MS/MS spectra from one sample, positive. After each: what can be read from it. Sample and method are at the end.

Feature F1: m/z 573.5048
170.119 544 C9H16NO2+
196.172 261 C12H22NO+
388.361 507 C26H46NO+
407.335 519
424.361 399
425.346 684
441.378 279 C30H49O2+
442.372 999 C29H48NO2+
458.404 495 C30H52NO2+
459.400 520 C29H51N2O2+
521.440 467
538.468 651 C36H60NO2+ loss of H2O + NH3
555.492 296 C36H63N2O2+ loss of H2O
556.478 531 C36H62NO3+ loss of NH3
-> Best ion formula, uncertain: C36H65N2O3+. Retention time: 556 s.

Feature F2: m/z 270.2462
95.087 658 C7H11+
97.102 251 C7H13+
109.102 649 C8H13+
111.118 312 C8H15+
123.118 607 C9H15+
125.134 176 C9H17+
137.134 358 C10H17+
141.129 709 C9H17O+
151.150 266 C11H19+
207.213 855 C15H27+ loss of CH5NO2
217.198 899 C16H25+ loss of 2 H2O + NH3
235.208 999 C16H27O+ loss of H2O + NH3
253.219 821 C16H29O2+ loss of NH3
270.246 512 precursor
-> The ion is C16H32NO2+. Retention time: 639 s.

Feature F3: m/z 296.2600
95.087 122 C7H11+
99.082 46 C6H11O+
109.102 111 C8H13+
123.118 109 C9H15+
137.134 59 C10H17+
147.118 76 C11H15+
161.134 59 C12H17+
163.150 46 C12H19+
165.129 47 C11H17O+
198.187 44 C12H24NO+ loss of C6H10O
243.213 135 C18H27+ loss of 2 H2O + NH3
261.224 236 C18H29O+ loss of H2O + NH3
279.235 999 C18H31O2+ loss of NH3
296.262 340 precursor
-> The ion is C18H34NO2+. Retention time: 723 s.

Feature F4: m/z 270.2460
95.087 394 C7H11+
97.102 461 C7H13+
109.103 283 C8H13+
111.118 377 C8H15+
113.097 810 C7H13O+
123.118 251 C9H15+
137.134 225 C10H17+
210.123 256
217.198 999 C16H25+ loss of 2 H2O + NH3
225.224 819 C15H29O+ loss of CH3NO
235.208 877 C16H27O+ loss of H2O + NH3
252.235 304 C16H30NO+ loss of H2O
253.219 661 C16H29O2+ loss of NH3
270.246 595 precursor
-> The ion is C16H32NO2+. Retention time: 555 s.

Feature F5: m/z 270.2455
95.087 672 C7H11+
97.102 209 C7H13+
109.102 572 C8H13+
111.118 226 C8H15+
121.102 144 C9H13+
123.118 401 C9H15+
125.134 136 C9H17+
137.134 292 C10H17+
151.150 189 C11H19+
207.213 613 C15H27+ loss of CH5NO2
217.198 791 C16H25+ loss of 2 H2O + NH3
235.208 797 C16H27O+ loss of H2O + NH3
253.219 145 C16H29O2+ loss of NH3
270.246 999 precursor
-> The ion is C16H32NO2+. Retention time: 723 s.

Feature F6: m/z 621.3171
147.118 233 C11H15+
159.082 114 C11H11O+
215.145 294 C15H19O+
223.054 487 C11H12O3P+
245.000 160 C5H11O7P2+
271.208 428 C19H27O+
279.117 463 C15H20O3P+
321.032 91 C11H15O7P2+
335.180 137
377.095 166 C15H23O7P2+
433.159 905 C19H31O7P2+
453.128 314 C21H27O7P2+
509.190 360 C25H35O7P2+
621.317 999 precursor
-> Ion C33H51O7P2+, likely [M+H]+ of C33H50O7P2; structure open. Likely class: Benzene and substituted derivatives. Retention time: 601 s.
Possible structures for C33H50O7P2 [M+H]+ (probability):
0.30 CC(C)(C)c1ccc(OP2OCC3(CO2)COP(=O)(Oc2ccc(C(C)(C)C)cc2C(C)(C)C)OC3)c(C(C)(C)C)c1
0.04 CC(C)(C)c1ccc(OP2(=O)OCC3(CO2)COP(=O)(c2ccc(C(C)(C)C)cc2C(C)(C)C)OC3)c(C(C)(C)C)c1 (in silico)
0.66 something else

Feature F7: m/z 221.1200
137.061 23 C8H9O2+ loss of C5H8O
161.098 12
165.057 493 C9H9O3+ loss of C4H8
175.114 9
179.109 391 C11H15O2+ loss of C2H2O
193.125 34 C12H17O2+ loss of CO
203.109 34 C13H15O2+ loss of H2O
221.120 999 precursor
-> The ion is C13H17O3+. Retention time: 725 s.

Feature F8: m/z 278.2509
95.087 181 C7H11+
109.103 141 C8H13+
121.103 84 C9H13+
123.118 134 C9H15+
135.118 96 C10H15+
137.134 130 C10H17+
149.134 138 C11H17+
151.150 72 C11H19+
163.150 147 C12H19+
173.135 80
177.166 102 C13H21+
243.214 381 C18H27+ loss of H2O + NH3
261.224 864 C18H29O+ loss of NH3
278.251 999 precursor
-> The ion is C18H32NO+. Retention time: 586 s.

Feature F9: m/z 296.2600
95.087 220 C7H11+
107.087 59 C8H11+
109.102 215 C8H13+
121.103 195 C9H13+
123.118 119 C9H15+
135.118 180 C10H15+
147.119 99 C11H15+
149.134 75 C11H17+
161.134 84 C12H17+
189.166 95
243.214 200 C18H27+ loss of 2 H2O + NH3
261.224 403 C18H29O+ loss of H2O + NH3
279.235 999 C18H31O2+ loss of NH3
296.262 173 precursor
-> The ion is C18H34NO2+. Retention time: 657 s.

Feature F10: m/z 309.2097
115.040 450 C5H7O3+
133.103 42 C10H13+
165.056 76 C9H9O3+
175.114 65 C12H15O+
179.109 45 C11H15O2+
193.124 127 C12H17O2+
197.083 43 C10H13O4+
203.109 57
221.120 974 C13H17O3+ loss of C5H12O
249.188 44 C16H25O2+ loss of C2H4O2
253.146 999 C14H21O4+ loss of C4H8
277.183 87 C17H25O3+ loss of CH4O
291.199 102 C18H27O3+ loss of H2O
309.209 421 precursor
-> The ion is C18H29O4+. Retention time: 545 s.

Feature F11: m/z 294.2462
107.087 130 C8H11+
109.102 81 C8H13+
125.097 92 C8H13O+
151.113 330 C10H15O+
152.109 91 C9H14NO+
153.093 109 C9H13O2+
161.134 114 C12H17+
170.119 390 C9H16NO2+
231.213 103 C17H27+ loss of CH5NO2
241.198 82 C18H25+ loss of 2 H2O + NH3
249.224 104 C17H29O+ loss of CH3NO
259.208 146 C18H27O+ loss of H2O + NH3
277.219 999 C18H29O2+ loss of NH3
294.246 159 precursor
-> Best ion formula, uncertain: C18H32NO2+. Retention time: 675 s.

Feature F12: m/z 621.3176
147.119 31 C11H15+
159.082 34 C11H11O+
213.166 40 C16H21+
215.146 101 C15H19O+
223.054 102 C11H12O3P+
271.209 193 C19H27O+
279.118 180 C15H20O3P+
335.181 131
377.096 28 C15H23O7P2+
433.159 228 C19H31O7P2+
453.128 123 C21H27O7P2+
509.191 306 C25H35O7P2+
565.254 46 C29H43O7P2+ loss of C4H8
621.317 999 precursor
-> Ion C33H51O7P2+, likely [M+H]+ of C33H50O7P2; structure open. Likely class: Benzene and substituted derivatives. Retention time: 665 s.
Possible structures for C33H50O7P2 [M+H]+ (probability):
0.30 CC(C)(C)c1ccc(OP2OCC3(CO2)COP(=O)(Oc2ccc(C(C)(C)C)cc2C(C)(C)C)OC3)c(C(C)(C)C)c1
0.04 CC(C)(C)c1ccc(OP2(=O)OCC3(CO2)COP(=O)(c2ccc(C(C)(C)C)cc2C(C)(C)C)OC3)c(C(C)(C)C)c1 (in silico)
0.66 something else

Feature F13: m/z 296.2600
95.087 136 C7H11+
109.102 171 C8H13+
123.118 178 C9H15+
137.134 116 C10H17+
151.150 82 C11H19+
165.129 80 C11H17O+
179.145 83 C12H19O+
209.156 61 C13H21O2+ loss of C5H13N
221.192 57 C15H25O+ loss of C3H9NO
223.172 90 C14H23O2+ loss of C4H11N
243.213 122 C18H27+ loss of 2 H2O + NH3
261.224 269 C18H29O+ loss of H2O + NH3
279.235 999 C18H31O2+ loss of NH3
296.262 619 precursor
-> The ion is C18H34NO2+. Retention time: 576 s.

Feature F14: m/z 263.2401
95.087 103 C7H11+
109.102 106 C8H13+
121.103 34 C9H13+
123.118 73 C9H15+
133.103 31 C10H13+
135.118 34 C10H15+
137.134 40 C10H17+
147.119 28 C11H15+
149.134 34 C11H17+
151.150 27 C11H19+
163.150 28 C12H19+
189.166 34 C14H21+ loss of C4H10O
245.229 186 C18H29+ loss of H2O
263.240 999 precursor
-> The ion is C18H31O+. Likely class: Fatty Acyls. Retention time: 736 s.

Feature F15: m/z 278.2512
95.087 413 C7H11+
107.087 154 C8H11+
109.102 328 C8H13+
121.102 224 C9H13+
123.118 274 C9H15+
135.118 189 C10H15+
137.134 172 C10H17+
149.134 242 C11H17+
163.150 244 C12H19+
173.134 127
177.166 177 C13H21+
243.213 521 C18H27+ loss of H2O + NH3
261.224 999 C18H29O+ loss of NH3
278.251 901 precursor
-> The ion is C18H32NO+. Retention time: 650 s.

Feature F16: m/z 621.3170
147.118 26 C11H15+
213.166 26 C16H21+
215.145 72 C15H19O+
223.054 86 C11H12O3P+
243.177 23 C17H23O+
271.209 133 C19H27O+
279.117 149 C15H20O3P+
335.181 101
377.096 32 C15H23O7P2+
433.159 226 C19H31O7P2+
453.128 103 C21H27O7P2+
509.190 264 C25H35O7P2+
565.254 43 C29H43O7P2+ loss of C4H8
621.317 999 precursor
-> Ion C33H51O7P2+, likely [M+H]+ of C33H50O7P2; structure open. Retention time: 728 s.
Possible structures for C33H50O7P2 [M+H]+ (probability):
0.30 CC(C)(C)c1ccc(OP2OCC3(CO2)COP(=O)(Oc2ccc(C(C)(C)C)cc2C(C)(C)C)OC3)c(C(C)(C)C)c1
0.04 CC(C)(C)c1ccc(OP2(=O)OCC3(CO2)COP(=O)(c2ccc(C(C)(C)C)cc2C(C)(C)C)OC3)c(C(C)(C)C)c1 (in silico)
0.66 something else

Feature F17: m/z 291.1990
147.082 8
159.082 29
159.119 30
161.098 23
173.134 13
183.119 56
201.130 57 C14H17O+ loss of C4H10O2
203.109 17
217.161 27
231.177 23
249.188 829 C16H25O2+ loss of C2H2O
259.172 45 C17H23O2+ loss of CH4O
274.220 14
291.199 999 precursor
-> The ion is C18H27O3+. Retention time: 649 s.

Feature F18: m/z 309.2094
115.040 427 C5H7O3+
133.103 32
165.056 71 C9H9O3+
175.114 45 C12H15O+
179.109 35
193.124 110 C12H17O2+
197.083 48 C10H13O4+
203.109 54
221.120 955 C13H17O3+ loss of C5H12O
249.188 32
253.146 999 C14H21O4+ loss of C4H8
273.130 45
277.183 72 C17H25O3+ loss of CH4O
309.209 350 precursor
-> The ion is C18H29O4+. Retention time: 703 s.

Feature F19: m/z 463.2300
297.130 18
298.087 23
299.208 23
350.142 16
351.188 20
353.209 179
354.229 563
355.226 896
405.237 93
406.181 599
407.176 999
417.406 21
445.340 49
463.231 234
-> Unknown. Retention time: 740 s.

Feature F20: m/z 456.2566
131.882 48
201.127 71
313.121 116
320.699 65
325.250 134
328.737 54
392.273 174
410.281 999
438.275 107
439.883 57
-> Unknown. Retention time: 631 s.

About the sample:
Species: Mus musculus
Acquired on: LTQ Orbitrap Velos
Preparation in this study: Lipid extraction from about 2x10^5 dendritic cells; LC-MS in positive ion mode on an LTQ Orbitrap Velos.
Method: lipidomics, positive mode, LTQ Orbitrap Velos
Material: dendritic cells
Time: 4 h
Treatment: mock inoculum
Data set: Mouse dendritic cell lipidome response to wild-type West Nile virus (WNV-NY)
